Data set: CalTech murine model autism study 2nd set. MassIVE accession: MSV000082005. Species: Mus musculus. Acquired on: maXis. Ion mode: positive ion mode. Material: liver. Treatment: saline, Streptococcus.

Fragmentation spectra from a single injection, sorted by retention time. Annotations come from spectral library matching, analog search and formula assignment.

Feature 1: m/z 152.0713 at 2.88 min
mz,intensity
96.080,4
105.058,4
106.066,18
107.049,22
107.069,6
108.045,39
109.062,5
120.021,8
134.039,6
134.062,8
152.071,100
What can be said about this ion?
Composition C8H10NO2+; not identified further.
Peak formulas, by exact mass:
  96.080: C6H10N+ (C2O2 lost)
  105.058: C7H7N+•
  106.066: C7H8N+ (CH2O2 lost)
  107.049: C7H7O+ (CH3NO lost)
  108.045: C6H6NO+ (C2H4O lost)
  120.021: C7H4O2+•
  152.071: C8H10NO2+ precursor

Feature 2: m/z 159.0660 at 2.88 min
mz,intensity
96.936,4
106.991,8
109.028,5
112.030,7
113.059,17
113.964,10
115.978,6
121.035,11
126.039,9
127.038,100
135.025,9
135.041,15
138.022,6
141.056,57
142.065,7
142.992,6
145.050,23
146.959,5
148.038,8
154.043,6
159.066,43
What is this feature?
C7H11O4+; most likely C7H10O4 as [M+H]+. No structure assigned.
Ranked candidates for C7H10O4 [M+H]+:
  10% COC1=CC(=O)OC1(C)OC (in silico)
  4% methyl 4-methyl-2-oxooxolane-3-carboxylate, COC(=O)C1C(=O)OCC1C
  4% methyl 5-methyl-2-oxooxolane-3-carboxylate, COC(=O)C1CC(C)OC1=O
  82% something else
Peak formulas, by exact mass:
  109.028: C6H5O2+ (CH6O2 lost)
  113.059: C6H9O2+ (CH2O2 lost)
  127.038: C6H7O3+ (CH4O lost)
  145.050: C6H9O4+ (CH2 lost)
  159.066: C7H11O4+ precursor

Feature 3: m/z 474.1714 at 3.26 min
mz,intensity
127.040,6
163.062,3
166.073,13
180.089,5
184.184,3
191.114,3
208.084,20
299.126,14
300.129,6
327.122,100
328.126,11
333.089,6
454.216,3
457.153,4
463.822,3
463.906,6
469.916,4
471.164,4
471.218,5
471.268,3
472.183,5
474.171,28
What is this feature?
Formula C20H23N7O7, ion [M+H]+. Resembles Folinic acid (N=c1nc(O)c2c([nH]1)NCC(CNc1ccc(C(=O)NC(CCC(=O)O)C(=O)O)cc1)N2C=O) but not peak for peak; possibly an isomer.
Peak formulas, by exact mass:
  166.073: C6H8N5O+
  180.089: C7H10N5O+
  474.171: C20H24N7O7+ precursor

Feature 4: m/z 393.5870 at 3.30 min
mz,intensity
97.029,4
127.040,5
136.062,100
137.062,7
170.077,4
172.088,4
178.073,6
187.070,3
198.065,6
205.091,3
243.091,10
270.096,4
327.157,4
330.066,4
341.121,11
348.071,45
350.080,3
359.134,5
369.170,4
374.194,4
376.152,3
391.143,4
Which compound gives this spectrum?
No annotation.

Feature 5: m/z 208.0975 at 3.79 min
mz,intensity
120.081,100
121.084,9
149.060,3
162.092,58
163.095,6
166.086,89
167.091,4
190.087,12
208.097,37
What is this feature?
C11H13NO3, seen as [M+H]+. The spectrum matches N-acetylphenylalanine, c1ccccc1CC(NC(C)=O)C(=O)O (MSI level 2).
Peak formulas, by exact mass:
  120.081: C8H10N+ phenylalanine immonium
  149.060: C9H9O2+ (*C(Cc1ccccc1)C(=O)O)
  162.092: C10H12NO+ (CH2O2 lost)
  166.086: C9H12NO2+ (C2H2O lost)
  190.087: C11H12NO2+ (H2O lost)
  208.097: C11H14NO3+ precursor
